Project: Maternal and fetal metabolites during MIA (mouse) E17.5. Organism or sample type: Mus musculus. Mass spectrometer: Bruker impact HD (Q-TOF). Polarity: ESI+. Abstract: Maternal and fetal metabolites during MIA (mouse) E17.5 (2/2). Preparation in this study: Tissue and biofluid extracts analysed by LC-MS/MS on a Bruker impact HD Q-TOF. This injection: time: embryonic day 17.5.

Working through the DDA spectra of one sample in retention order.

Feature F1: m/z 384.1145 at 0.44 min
136.061	14	C5H6N5+
148.062	4
162.076	23	C7H8N5+
176.085	5
186.967	4
188.055	6
192.053	10
206.067	5
216.056	4
234.057	9
252.071	100	C9H10N5O4+ (C5H8O4 lost)
253.076	11
323.042	7
384.116	66	C14H18N5O8+ (precursor)
Assignment: [M+H]+ of C14H17N5O8. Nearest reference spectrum S-N6-succinyladenosine, O=C(O)CC(Nc1ncnc2c1ncn2C1OC(CO)C(O)C1O)C(=O)O; the fit is partial, so an isomer is as likely. Class: Purine nucleosides.

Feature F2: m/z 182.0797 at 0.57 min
91.052	2
118.065	2
119.047	17	C8H7O+ (CH5NO2 lost)
121.064	2	C8H9O+ (CH3NO2 lost)
123.042	28	C7H7O2+ (C2H5NO lost)
136.074	89	C8H10NO+ (CH2O2 lost)
137.077	8
141.954	1
147.042	9	C9H7O2+ (H2O + NH3 lost)
159.968	1
165.053	73	C9H9O3+ (NH3 lost)
166.057	7
167.057	1
182.080	100	C9H12NO3+ (precursor)
Assignment: C9H11NO3, seen as [M+H]+. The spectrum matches Tyrosine, NC(Cc1ccc(O)cc1)C(=O)O (MSI level 2). A positional isomer or stereoisomer could give the same spectrum. Belongs to Organic acids and derivatives / Carboxylic acids and derivatives.

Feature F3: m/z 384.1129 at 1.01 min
85.027	3	C4H5O2+
136.059	4	C4H10NO4+
162.076	15	C7H8N5+
188.056	20	C8H6N5O+ (C6H12O7 lost)
192.051	13	C7H6N5O2+ (C7H12O6 lost)
206.065	9
234.059	11
250.987	2
252.072	100	C9H10N5O4+ (C5H8O4 lost)
253.073	5
254.067	2
268.036	3
295.088	2
384.114	53	C14H18N5O8+ (precursor)
Assignment: Neutral formula C14H17N5O8 ([M+H]+); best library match S-N6-succinyladenosine, SMILES O=C(O)CC(Nc1ncnc2c1ncn2C1OC(CO)C(O)C1O)C(=O)O. No standard was run, so an isomer is possible. Belongs to Purine nucleosides.

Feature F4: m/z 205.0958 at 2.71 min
98.975	3
118.064	6	C8H8N+ (C3H5NO2 lost)
132.079	3	C9H10N+ (C2H3NO2 lost)
142.063	2
143.071	2
144.079	5	C10H10N+ (CH3NO2 lost)
146.059	27	C9H8NO+ (C2H5NO lost)
159.092	6	C10H11N2+ (CH2O2 lost)
163.018	2
170.059	3	C11H8NO+ (H2O + NH3 lost)
188.069	100	C11H10NO2+ (NH3 lost)
189.071	10
195.019	2
205.096	29	C11H13N2O2+ (precursor)
Assignment: [M+H]+ of Tryptophan (C11H12N2O2); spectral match. NC(Cc1c[nH]c2ccccc12)C(=O)O Could also be O=C(O)CNCc1c[nH]c2ccccc12. Compound class: Organoheterocyclic compounds / Indoles and derivatives.

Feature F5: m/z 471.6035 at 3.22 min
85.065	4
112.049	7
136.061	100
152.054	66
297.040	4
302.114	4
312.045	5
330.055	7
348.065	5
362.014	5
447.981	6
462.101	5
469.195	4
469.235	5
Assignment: Unassigned.

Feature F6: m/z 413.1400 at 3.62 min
86.096	1
119.035	2
120.063	7
131.868	1
136.060	52
137.061	3
162.039	37
163.036	2
281.098	100	C10H13N6O4+ (C5H8O4 lost)
282.100	12
362.977	1
410.995	1
413.143	8	C15H21N6O8+ (precursor)
Assignment: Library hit: N6-Threonylcarbamoyladenosine; C15H20N6O8; [M+H]+; CC(O)C(NC(=O)Nc1ncnc2c1ncn2C1OC(CO)C(O)C1O)C(=O)O. (Purine nucleosides)

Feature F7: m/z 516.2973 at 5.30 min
126.020	22	C2H8NO3S+
145.098	4
159.116	5
161.128	5
208.060	5
337.250	15	C24H33O+ (C2H13NO6S lost)
338.253	4
355.258	9	C24H35O2+ (C2H11NO5S lost)
462.266	33	C26H40NO4S+ (3 H2O lost)
463.268	12
480.277	100	C26H42NO5S+ (2 H2O lost)
481.277	21
482.282	8
498.286	19	C26H44NO6S+ (H2O lost)
Assignment: [M+H]+ of C26H45NO7S. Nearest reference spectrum taurohyocholic acid, CC(CCC(=O)NCCS(=O)(=O)O)C1CCC2C3C(O)C(O)C4CC(O)CCC4(C)C3CCC12C; the fit is partial, so an isomer is as likely. Belongs to Steroids and steroid derivatives.

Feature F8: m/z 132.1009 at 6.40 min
86.095	60	C5H12N+ (CH2O2 lost)
90.902	10
109.006	11
115.001	5
118.908	12
119.030	14
132.099	100	C6H14NO2+ (precursor)
Assignment: Likely formula C6H13NO2 ([M+H]+, ion C6H14NO2+). Likely class: Carboxylic acids and derivatives. Estimated probability 0.95.
Possible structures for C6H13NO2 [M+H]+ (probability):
Isoleucine, CCC(C)C(N)C(=O)O 0.16
Leucine, CC(C)CC(N)C(=O)O 0.05
something else 0.79

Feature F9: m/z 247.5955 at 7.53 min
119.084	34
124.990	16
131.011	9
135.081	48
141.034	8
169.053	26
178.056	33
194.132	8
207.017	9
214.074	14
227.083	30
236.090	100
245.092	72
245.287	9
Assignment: No confident match or formula.

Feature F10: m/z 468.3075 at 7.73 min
104.106	18	C5H14NO+
119.087	4
124.998	6	C2H6O4P+
142.051	4
145.095	4
179.058	3
184.070	12	C9H12O4+•
186.012	4
258.102	4
345.236	4
415.972	4
450.302	6
451.198	4
468.310	100	C22H47NO7P+ (precursor)
Assignment: LPC 14:0, C22H46NO7P, [M+H]+; lysophosphatidylcholine by its class-specific fragments. Branching and the place of the chain on the backbone are not determined.

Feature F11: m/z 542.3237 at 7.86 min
86.097	10
104.105	21	C5H14NO+
143.984	7	C4H3NO3P+
184.072	90	C5H15NO4P+
185.073	10
386.477	10
481.232	20
482.235	7
498.494	27
507.492	10
510.004	13
524.296	8
540.300	18
542.324	100	C28H49NO7P+ (precursor)
Assignment: Level 3: LPC 20:5 | C28H48NO7P | [M+H]+.

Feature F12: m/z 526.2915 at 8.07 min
91.053	3
93.069	2
119.084	2
131.084	3
133.099	2
159.114	2
216.061	2
385.273	100	C25H37O3+ (C2H8NO4P lost)
386.276	23
387.279	2
481.235	2
508.285	2
524.273	8
526.292	28	C27H45NO7P+ (precursor)
Assignment: Level 3: LPE 22:6 | C27H44NO7P | [M+H]+. The chain is known only by its carbons and double bonds.

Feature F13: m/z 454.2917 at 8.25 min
216.062	1
257.246	3
282.277	1
313.273	100	C19H37O3+ (C2H8NO4P lost)
314.275	19
315.280	2
454.292	11
Assignment: LPE 16:0, C21H44NO7P, [M+H]+; lysophosphatidylethanolamine by its class-specific fragments. Branching and the place of the chain on the backbone are not determined.

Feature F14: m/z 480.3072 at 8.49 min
83.084	1
216.060	2
308.295	1
339.288	100	C21H39O3+ (C2H8NO4P lost)
340.292	22
341.295	2
480.308	18	C23H47NO7P+ (precursor)
Assignment: Lipid: LPE 18:1 (C23H46NO7P, [M+H]+). Double-bond position and branching are not determined.

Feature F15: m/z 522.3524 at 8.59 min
86.096	3
104.105	17
124.999	8	C2H6O4P+
184.072	100	C5H15NO4P+
185.073	4
258.111	3
259.113	3
339.285	12	C21H39O3+ (C5H14NO4P lost)
451.215	3
463.215	5
504.343	4	C26H51NO6P+ (H2O lost)
506.295	3
520.305	4
522.354	79	C26H53NO7P+ (precursor)
Assignment: lysophosphatidylcholine; LPC 18:1; C26H52NO7P; [M+H]+.

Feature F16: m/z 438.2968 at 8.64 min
98.984	1	H4O4P+
142.026	2	C2H9NO4P+
155.010	6	C3H8O5P+
181.150	1
198.052	2
266.282	38	C18H36N+ (C3H9O6P lost)
267.290	6
284.293	10	C18H38NO+ (C3H7O5P lost)
285.298	3
358.149	1
364.258	2	C18H39NO4P+ (C3H6O2 lost)
395.262	5
420.286	6	C21H43NO5P+ (H2O lost)
438.297	100	C21H45NO6P+ (precursor)
Assignment: Level 3: C21H44NO6P | [M+H]+ | LPE O-16:1 or isomer. Belongs to ether lysophosphatidylethanolamine.

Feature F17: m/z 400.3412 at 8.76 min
85.027	19	C4H5O2+
86.031	1
144.101	2	C7H14NO2+
239.235	1	C16H31O+ (C7H15NO3 lost)
341.267	5	C20H37O4+ (C3H9N lost)
342.270	1
400.341	100	C23H46NO4+ (precursor)
Assignment: acylcarnitine; CAR 16:0; C23H45NO4; [M+H]+. The spectrum gives chain length, not branching or attachment site.

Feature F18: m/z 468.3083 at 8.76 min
142.026	6	C2H9NO4P+
155.009	5	C3H8O5P+
173.019	7	C3H10O6P+
296.292	10	C19H38NO+ (C3H9O6P lost)
327.289	79	C20H39O3+ (C2H8NO4P lost)
328.293	16
423.284	24	C21H44O6P+ (CH3NO lost)
424.284	9
448.320	13
450.298	35
451.301	8
465.317	6
466.330	94
468.308	100	C22H47NO7P+ (precursor)
Assignment: Level 3: LPE 17:0 | C22H46NO7P | [M+H]+.

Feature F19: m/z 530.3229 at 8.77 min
134.083	3
136.053	4
269.965	3
359.308	3
389.302	43	C25H41O3+ (C2H8NO4P lost)
390.302	7
391.283	4	C24H39O4+ (C3H10NO3P lost)
397.045	4
405.848	3
411.022	13
458.748	4
512.313	17	C27H47NO6P+ (H2O lost)
513.314	5
530.324	100	C27H49NO7P+ (precursor)
Assignment: Lipid: LPE 22:4 (C27H48NO7P, [M+H]+).

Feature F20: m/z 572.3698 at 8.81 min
88.039	6	C3H6NO2+
98.983	5	H4O4P+
104.108	17
115.048	5
131.085	5	C10H11+
184.072	62	C5H15NO4P+
203.175	5
258.105	8
389.308	30
469.275	5
494.256	5
554.354	6	C30H53NO6P+ (H2O lost)
555.361	8	C30H54NO6P+•
572.367	100
Assignment: [M+H]+ of LPC 22:4, C30H54NO7P (rule-based lipid annotation). Double-bond position and branching are not determined.

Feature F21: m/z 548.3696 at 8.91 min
86.095	5	C5H12N+
104.106	7	C5H14NO+
125.000	6	C2H6O4P+
145.053	3
184.072	56	C5H15NO4P+
411.311	5
432.237	3
469.727	3
526.989	10
527.990	7
528.495	7
536.998	6
537.506	3
548.370	100	C28H55NO7P+ (precursor)
Assignment: Fragments are those of a lysophosphatidylcholine. Mass fits LPC 20:2, C28H54NO7P, as [M+H]+.

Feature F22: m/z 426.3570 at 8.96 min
85.027	14	C4H5O2+
135.115	1	C10H15+
144.100	1	C7H14NO2+
265.252	1	C18H33O+ (C7H15NO3 lost)
367.283	3	C22H39O4+ (C3H9N lost)
426.357	100	C25H48NO4+ (precursor)
Assignment: acylcarnitine; CAR 18:1; C25H47NO4; [M+H]+.

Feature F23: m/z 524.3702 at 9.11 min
86.094	1
124.999	5	C2H6O4P+
184.072	100	C5H15NO4P+
185.076	6
341.304	24	C21H41O3+ (C5H14NO4P lost)
342.306	6
506.360	1
524.370	76	C26H55NO7P+ (precursor)
Assignment: Composition C26H55NO7P+; not identified further. Likely class: Glycerophospholipids. Estimated probability 1.00.

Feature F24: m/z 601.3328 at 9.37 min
155.007	7
261.039	3
267.265	2
317.061	3
335.071	6	C9H20O11P+
341.304	100	C21H41O3+
342.306	22
343.314	4
421.268	3
429.317	3
565.315	2
583.325	23
584.324	7
601.335	3	C27H54O12P+ (precursor)
Assignment: Lipid LPI 18:0 (C27H53O12P, [M+H]+); chains and positions are not fixed. Estimated probability 0.94.

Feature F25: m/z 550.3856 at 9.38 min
86.095	2	C5H12N+
104.106	15	C5H14NO+
105.108	1
124.998	4	C2H6O4P+
166.061	2	C5H13NO3P+
184.071	39	C5H15NO4P+
185.075	2
258.106	1
461.263	1
527.993	1
532.380	2
533.378	1
548.293	5
550.386	100	C28H57NO7P+ (precursor)
Assignment: lysophosphatidylcholine; LPC 20:1; C28H56NO7P; [M+H]+. Double-bond position and branching are not determined.

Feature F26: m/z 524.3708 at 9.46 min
104.104	21
106.049	6	C3H8NO3+
124.997	9
155.007	7
173.018	10	C3H10O6P+
184.071	79	C5H15NO4P+
185.077	7
258.108	6	C8H21NO6P+
341.301	56	C21H41O3+ (C5H14NO4P lost)
342.309	13
421.270	10	C21H42O6P+ (C5H13NO lost)
506.360	7	C26H53NO6P+ (H2O lost)
508.304	13
524.370	100	C26H55NO7P+ (precursor)
Assignment: Composition C26H55NO7P+; not identified further. Likely class: Glycerophospholipids. Estimated probability 1.00.

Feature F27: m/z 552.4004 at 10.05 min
86.096	1
104.106	16	C5H14NO+
124.998	3	C2H6O4P+
184.072	40	C5H15NO4P+
185.078	2
240.091	1
258.113	1
369.336	2
370.333	1
526.992	1
527.985	1
534.395	4
535.393	1
552.402	100	C28H59NO7P+ (precursor)
Assignment: Fragments are those of a lysophosphatidylcholine. Mass fits LPC 20:0, C28H58NO7P, as [M+H]+. Branching and the place of the chain on the backbone are not determined.

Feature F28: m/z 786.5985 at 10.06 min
125.000	3
184.072	100	C5H15NO4P+
185.073	6
186.078	1
195.006	4
264.268	2
599.510	2
600.511	1
603.534	3
604.539	1
617.547	2
782.893	1
784.578	6
786.604	21
Assignment: phosphatidylcholine; PC 36:2; C44H84NO8P; [M+H]+. Sum composition; the individual chains are not resolved.

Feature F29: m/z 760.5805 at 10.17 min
124.998	3
184.072	100	C5H15NO4P+
185.074	4
265.255	2
403.281	3
577.517	13
578.523	4
591.539	16	C35H76O4P+ (C7H7NO4 lost)
592.541	4
757.614	2
758.432	2
758.494	2
758.569	8
760.584	22	C42H83NO8P+ (precursor)
Assignment: Fragments are those of a phosphatidylcholine. Mass fits PC 34:1, C42H82NO8P, as [M+H]+. Sum composition; the individual chains are not resolved.

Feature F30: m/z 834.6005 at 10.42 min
166.061	3
184.072	100	C5H15NO4P+
185.077	9
207.997	4
575.498	3
576.523	3
649.511	4
651.530	4
652.542	3
653.556	6
668.659	5
669.666	3
832.597	3
834.600	36
Assignment: phosphatidylcholine; PC 40:6; C48H84NO8P; [M+H]+. Sum composition; the individual chains are not resolved.
